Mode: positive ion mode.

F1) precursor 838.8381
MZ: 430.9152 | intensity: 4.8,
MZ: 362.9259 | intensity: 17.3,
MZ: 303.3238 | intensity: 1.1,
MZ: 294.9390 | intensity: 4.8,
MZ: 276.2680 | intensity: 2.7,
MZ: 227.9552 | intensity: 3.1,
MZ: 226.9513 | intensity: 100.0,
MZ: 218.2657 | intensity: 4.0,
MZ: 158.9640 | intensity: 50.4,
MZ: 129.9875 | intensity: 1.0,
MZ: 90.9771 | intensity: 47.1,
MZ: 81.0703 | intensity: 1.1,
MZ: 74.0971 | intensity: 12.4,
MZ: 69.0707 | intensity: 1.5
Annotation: No annotation. Retention time: 780 s.

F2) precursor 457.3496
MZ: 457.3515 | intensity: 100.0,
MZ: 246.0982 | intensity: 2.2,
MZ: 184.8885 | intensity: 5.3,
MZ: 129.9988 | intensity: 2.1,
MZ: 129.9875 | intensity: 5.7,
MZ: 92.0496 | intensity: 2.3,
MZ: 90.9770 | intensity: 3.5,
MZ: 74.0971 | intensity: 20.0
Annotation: Unassigned. Retention time: 782 s.

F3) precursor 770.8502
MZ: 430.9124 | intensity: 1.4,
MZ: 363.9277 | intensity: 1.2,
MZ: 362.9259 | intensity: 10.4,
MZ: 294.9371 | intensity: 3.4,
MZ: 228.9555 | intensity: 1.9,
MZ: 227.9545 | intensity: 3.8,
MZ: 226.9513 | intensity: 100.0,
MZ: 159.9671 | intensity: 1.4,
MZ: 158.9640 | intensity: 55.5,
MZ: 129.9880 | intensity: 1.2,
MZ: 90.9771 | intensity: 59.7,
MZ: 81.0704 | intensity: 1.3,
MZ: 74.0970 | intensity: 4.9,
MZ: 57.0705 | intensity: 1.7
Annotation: Not annotated. Retention time: 784 s.

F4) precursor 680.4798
MZ: 607.3871 | intensity: 29.9,
MZ: 552.3317 | intensity: 24.6,
MZ: 551.3279 | intensity: 65.1 | id: C34H48O4P+,
MZ: 496.2695 | intensity: 45.5,
MZ: 495.2661 | intensity: 100.0 | id: C30H40O4P+,
MZ: 439.2025 | intensity: 84.6 | id: C26H32O4P+,
MZ: 383.1420 | intensity: 60.8 | id: C22H24O4P+,
MZ: 327.0771 | intensity: 35.6,
MZ: 312.3260 | intensity: 63.9 | id: C20H42NO+,
MZ: 282.2796 | intensity: 31.2 | id: C18H36NO+,
MZ: 88.0762 | intensity: 33.0,
MZ: 74.0970 | intensity: 47.1,
MZ: 60.0451 | intensity: 53.7,
MZ: 57.0705 | intensity: 66.1 | id: C4H9+
Annotation: Ion formula C42H67NO4P+; adduct and structure open. Class: Organic phosphoric acids and derivatives. Confidence 0.96. Retention time: 785 s.

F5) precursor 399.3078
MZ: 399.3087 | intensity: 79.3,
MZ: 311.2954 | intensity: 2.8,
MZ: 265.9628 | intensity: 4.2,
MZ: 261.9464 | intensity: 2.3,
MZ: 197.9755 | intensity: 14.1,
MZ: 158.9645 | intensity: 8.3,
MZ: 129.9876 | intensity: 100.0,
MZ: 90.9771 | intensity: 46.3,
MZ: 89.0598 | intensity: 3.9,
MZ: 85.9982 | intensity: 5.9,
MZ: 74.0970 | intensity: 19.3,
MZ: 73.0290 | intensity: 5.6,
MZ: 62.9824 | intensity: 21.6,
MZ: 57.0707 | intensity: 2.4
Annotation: No annotation. Retention time: 785 s.

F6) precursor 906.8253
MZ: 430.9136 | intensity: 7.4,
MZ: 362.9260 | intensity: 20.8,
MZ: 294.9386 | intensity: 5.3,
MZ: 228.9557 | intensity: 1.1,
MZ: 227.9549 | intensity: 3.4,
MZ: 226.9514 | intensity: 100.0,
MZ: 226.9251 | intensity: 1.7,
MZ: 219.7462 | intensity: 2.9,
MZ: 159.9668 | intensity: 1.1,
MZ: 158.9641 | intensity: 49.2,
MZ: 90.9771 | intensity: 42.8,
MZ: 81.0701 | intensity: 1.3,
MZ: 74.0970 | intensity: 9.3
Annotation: No confident match or formula. Retention time: 788 s.

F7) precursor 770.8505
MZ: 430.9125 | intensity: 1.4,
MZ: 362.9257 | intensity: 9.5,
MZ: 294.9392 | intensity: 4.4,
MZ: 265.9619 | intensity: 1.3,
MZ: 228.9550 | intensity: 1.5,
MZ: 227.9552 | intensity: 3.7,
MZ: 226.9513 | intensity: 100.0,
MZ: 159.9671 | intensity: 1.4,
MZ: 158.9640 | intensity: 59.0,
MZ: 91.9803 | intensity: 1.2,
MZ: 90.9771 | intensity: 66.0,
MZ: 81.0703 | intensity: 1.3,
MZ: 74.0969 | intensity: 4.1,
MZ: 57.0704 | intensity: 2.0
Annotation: Unknown. Retention time: 790 s.

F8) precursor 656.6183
MZ: 638.6128 | intensity: 22.9,
MZ: 300.2892 | intensity: 11.8 | id: C18H38NO2+,
MZ: 282.2791 | intensity: 35.6 | id: C18H36NO+,
MZ: 268.2643 | intensity: 17.8 | id: C17H34NO+,
MZ: 264.2678 | intensity: 22.6,
MZ: 254.2469 | intensity: 13.5,
MZ: 250.2515 | intensity: 13.8,
MZ: 133.0861 | intensity: 35.5,
MZ: 95.0855 | intensity: 11.9 | id: C7H11+,
MZ: 89.0602 | intensity: 77.8,
MZ: 74.0971 | intensity: 21.0 | id: C4H12N+,
MZ: 69.0704 | intensity: 11.5 | id: C5H9+,
MZ: 60.0451 | intensity: 100.0 | id: C2H6NO+,
MZ: 57.0706 | intensity: 20.0 | id: C4H9+
Annotation: Lipid Cer 40:0;O4 (C40H81NO5, [M+H]+); chains and positions are not fixed. Confidence 0.92. Retention time: 798 s.

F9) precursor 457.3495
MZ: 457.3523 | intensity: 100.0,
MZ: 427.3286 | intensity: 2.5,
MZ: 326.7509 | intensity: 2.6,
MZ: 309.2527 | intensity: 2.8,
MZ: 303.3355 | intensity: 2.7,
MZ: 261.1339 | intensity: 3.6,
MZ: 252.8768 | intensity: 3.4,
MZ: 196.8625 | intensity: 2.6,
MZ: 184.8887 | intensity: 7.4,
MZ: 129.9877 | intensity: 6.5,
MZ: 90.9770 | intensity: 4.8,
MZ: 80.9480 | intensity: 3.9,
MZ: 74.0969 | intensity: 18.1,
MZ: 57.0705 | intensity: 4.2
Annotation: Not annotated. Retention time: 802 s.

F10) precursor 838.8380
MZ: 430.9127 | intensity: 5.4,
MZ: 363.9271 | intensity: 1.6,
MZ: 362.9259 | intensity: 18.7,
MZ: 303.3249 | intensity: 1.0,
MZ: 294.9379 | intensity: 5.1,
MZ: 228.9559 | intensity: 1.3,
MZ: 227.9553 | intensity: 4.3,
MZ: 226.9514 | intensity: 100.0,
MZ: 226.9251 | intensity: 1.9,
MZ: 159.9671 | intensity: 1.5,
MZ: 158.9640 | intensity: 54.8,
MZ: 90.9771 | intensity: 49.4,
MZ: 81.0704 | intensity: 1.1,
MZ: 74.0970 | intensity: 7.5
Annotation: No annotation. Retention time: 803 s.

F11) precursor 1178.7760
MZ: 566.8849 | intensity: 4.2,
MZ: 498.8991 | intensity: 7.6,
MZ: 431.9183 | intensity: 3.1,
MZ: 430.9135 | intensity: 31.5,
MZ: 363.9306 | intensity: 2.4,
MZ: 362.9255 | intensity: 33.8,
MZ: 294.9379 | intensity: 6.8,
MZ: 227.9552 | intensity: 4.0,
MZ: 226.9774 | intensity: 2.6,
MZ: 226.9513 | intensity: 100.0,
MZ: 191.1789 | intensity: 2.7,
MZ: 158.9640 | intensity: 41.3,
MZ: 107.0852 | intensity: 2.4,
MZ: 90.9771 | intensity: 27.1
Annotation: No confident match or formula. Retention time: 808 s.

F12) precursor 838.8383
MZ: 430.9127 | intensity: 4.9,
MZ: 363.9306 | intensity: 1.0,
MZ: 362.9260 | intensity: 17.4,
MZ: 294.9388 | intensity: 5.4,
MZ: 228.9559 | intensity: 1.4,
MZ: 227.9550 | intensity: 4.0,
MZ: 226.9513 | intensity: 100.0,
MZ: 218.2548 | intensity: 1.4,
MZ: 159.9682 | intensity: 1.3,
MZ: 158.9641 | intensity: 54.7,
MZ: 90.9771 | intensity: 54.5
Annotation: No confident match or formula. Retention time: 814 s.

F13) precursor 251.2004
MZ: 251.2010 | intensity: 15.1 | id: precursor,
MZ: 233.1898 | intensity: 12.8 | id: C16H25O+,
MZ: 228.9231 | intensity: 11.1,
MZ: 220.8834 | intensity: 10.8,
MZ: 217.7527 | intensity: 12.5,
MZ: 192.1829 | intensity: 15.6,
MZ: 191.1793 | intensity: 100.0 | id: C14H23+,
MZ: 155.9749 | intensity: 31.3,
MZ: 135.1169 | intensity: 13.2 | id: C10H15+,
MZ: 121.1014 | intensity: 18.1,
MZ: 109.1018 | intensity: 21.5 | id: C8H13+,
MZ: 107.0857 | intensity: 13.8 | id: C8H11+,
MZ: 95.0860 | intensity: 23.7 | id: C7H11+,
MZ: 81.0705 | intensity: 13.0 | id: C6H9+
Annotation: C16H27O2+; most likely C16H26O2 as [M+H]+. No structure assigned. Confidence 0.93. Retention time: 821 s.
Candidates for C16H26O2 [M+H]+, with the chance of each: Sclareolide, CC1(C)CCCC2(C)C1CCC1(C)OC(=O)CC12: 0.36; CC1CCC2C(C)(C)CCCC23CC(=O)OC13C: 0.04; CC1CC2C(C)(C)CCCC2(C)C2CC(=O)OC12: 0.04; CC1CCCC2(C)C1CCC(C)C21CCC(=O)O1: 0.03; something else: 0.53

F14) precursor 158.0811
MZ: 158.0812 | intensity: 53.3 | id: precursor,
MZ: 133.0647 | intensity: 16.4,
MZ: 132.0656 | intensity: 23.3 | id: C5H10NO3+,
MZ: 131.0857 | intensity: 15.2,
MZ: 128.0706 | intensity: 100.0 | id: C6H10NO2+,
MZ: 125.0028 | intensity: 13.4,
MZ: 119.0858 | intensity: 14.9,
MZ: 113.9639 | intensity: 18.4,
MZ: 113.0601 | intensity: 15.2 | id: C6H9O2+,
MZ: 105.0701 | intensity: 20.4,
MZ: 100.0763 | intensity: 18.1 | id: C5H10NO+,
MZ: 72.0815 | intensity: 14.8 | id: C4H10N+,
MZ: 57.0341 | intensity: 33.6 | id: C3H5O+,
MZ: 56.0502 | intensity: 18.7 | id: C3H6N+
Annotation: Ion formula C7H12NO3+; adduct and structure open. Confidence 0.97. Retention time: 862 s.

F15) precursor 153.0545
MZ: 153.0545 | intensity: 33.5 | id: precursor,
MZ: 137.0707 | intensity: 62.4,
MZ: 125.0600 | intensity: 62.7 | id: C7H9O2+,
MZ: 113.9640 | intensity: 50.3,
MZ: 111.0444 | intensity: 100.0 | id: C6H7O2+,
MZ: 109.1014 | intensity: 33.3,
MZ: 109.0651 | intensity: 35.4 | id: C7H9O+,
MZ: 108.0686 | intensity: 32.6,
MZ: 107.0608 | intensity: 43.4,
MZ: 98.0718 | intensity: 55.1,
MZ: 93.0339 | intensity: 79.5 | id: C6H5O+,
MZ: 81.0703 | intensity: 31.1 | id: C6H9+,
MZ: 72.9377 | intensity: 41.2,
MZ: 65.0392 | intensity: 33.1 | id: C5H5+
Annotation: Ion formula C8H9O3+; adduct and structure open. Confidence 1.00. Retention time: 864 s.
Candidates for C8H8O3 [M+H]+, with the chance of each: Tetrahydrophthalic anhydride, O=C1OC(=O)C2CC=CCC12: 0.25; 3-Hydroxyphenylacetic acid, O=C(O)Cc1cccc(O)c1: 0.13; 7-methylidene-3,9-dioxatricyclo[4.3.0.02,4]nonan-8-one, C=C1C(=O)OC2C1CC1OC12: 0.03; something else: 0.59

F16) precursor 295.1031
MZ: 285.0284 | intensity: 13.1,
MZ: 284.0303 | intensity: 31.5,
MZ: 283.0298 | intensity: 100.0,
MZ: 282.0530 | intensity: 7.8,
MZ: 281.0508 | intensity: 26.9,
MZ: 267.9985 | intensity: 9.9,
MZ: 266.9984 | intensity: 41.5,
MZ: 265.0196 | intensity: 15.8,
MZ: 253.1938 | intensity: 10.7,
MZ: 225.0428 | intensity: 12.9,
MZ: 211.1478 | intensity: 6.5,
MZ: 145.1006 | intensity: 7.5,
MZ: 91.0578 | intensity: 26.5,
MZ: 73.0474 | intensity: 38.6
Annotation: Not annotated. Retention time: 915 s.

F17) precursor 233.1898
MZ: 233.1893 | intensity: 47.9 | id: precursor,
MZ: 227.0219 | intensity: 80.5,
MZ: 215.1788 | intensity: 47.9 | id: C16H23+,
MZ: 211.0271 | intensity: 32.1,
MZ: 189.1642 | intensity: 29.1 | id: C14H21+,
MZ: 179.1067 | intensity: 77.1,
MZ: 175.1475 | intensity: 35.8 | id: C13H19+,
MZ: 159.1163 | intensity: 29.2 | id: C12H15+,
MZ: 145.1005 | intensity: 29.8 | id: C11H13+,
MZ: 119.0854 | intensity: 54.9 | id: C9H11+,
MZ: 105.0696 | intensity: 27.7 | id: C8H9+,
MZ: 95.0855 | intensity: 47.9 | id: C7H11+,
MZ: 81.0702 | intensity: 41.9 | id: C6H9+,
MZ: 57.0705 | intensity: 100.0 | id: C4H9+
Annotation: Ion formula C16H25O+; adduct and structure open. Confidence 1.00. Retention time: 924 s.

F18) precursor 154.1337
MZ: 154.1337 | intensity: 100.0 | id: precursor,
MZ: 113.1075 | intensity: 31.4 | id: C6H13N2+,
MZ: 109.1013 | intensity: 30.6,
MZ: 109.0653 | intensity: 18.5,
MZ: 107.0606 | intensity: 17.1,
MZ: 98.0717 | intensity: 44.0 | id: C4H8N3+,
MZ: 97.0651 | intensity: 19.5,
MZ: 95.0860 | intensity: 22.8 | id: C7H11+,
MZ: 81.0703 | intensity: 29.1 | id: C6H9+,
MZ: 69.0703 | intensity: 30.2 | id: C5H9+,
MZ: 67.0549 | intensity: 20.9 | id: C5H7+,
MZ: 57.0705 | intensity: 32.7 | id: C4H9+,
MZ: 57.0454 | intensity: 91.7 | id: C2H5N2+,
MZ: 55.0549 | intensity: 20.2 | id: C4H7+
Annotation: Ion formula C8H16N3+; adduct and structure open. Confidence 0.99. Retention time: 950 s.

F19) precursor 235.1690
MZ: 235.1695 | intensity: 100.0 | id: precursor,
MZ: 179.1065 | intensity: 30.7 | id: C11H15O2+,
MZ: 175.1476 | intensity: 13.6 | id: C13H19+,
MZ: 135.1168 | intensity: 10.6 | id: C10H15+,
MZ: 133.1012 | intensity: 10.3,
MZ: 123.1164 | intensity: 9.1 | id: C9H15+,
MZ: 109.1008 | intensity: 15.8 | id: C8H13+,
MZ: 107.0856 | intensity: 10.1 | id: C8H11+,
MZ: 95.0856 | intensity: 17.5 | id: C7H11+,
MZ: 93.0700 | intensity: 8.9 | id: C7H9+,
MZ: 83.0859 | intensity: 11.3 | id: C6H11+,
MZ: 81.0702 | intensity: 15.2 | id: C6H9+,
MZ: 69.0703 | intensity: 15.6 | id: C5H9+,
MZ: 57.0706 | intensity: 42.8 | id: C4H9+
Annotation: C15H23O2+; most likely C15H22O2 as [M+H]+. No structure assigned. Confidence 0.95. Retention time: 956 s.
Candidates for C15H22O2 [M+H]+, with the chance of each: 3,5-Ditert-butyl-4-hydroxybenzaldehyde, CC(C)(C)c1cc(C=O)cc(C(C)(C)C)c1O: 0.11; 3,5-Di-tert-butylsalicylaldehyde, CC(C)(C)c1cc(C=O)c(O)c(C(C)(C)C)c1: 0.11; 3,5-Di-tert-butylbenzoic acid, CC(C)(C)c1cc(C(=O)O)cc(C(C)(C)C)c1: 0.04; something else: 0.74

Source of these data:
Source given for the study: environmental samples
Instrument: Q Exactive HF
Preparation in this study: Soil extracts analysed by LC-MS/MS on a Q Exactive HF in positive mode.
Sample: setting: forest; method: positive mode LC-MS/MS, Q Exactive HF; material: forest soil
Dataset: Tuebingen Forest Soil Meta-Metabolome
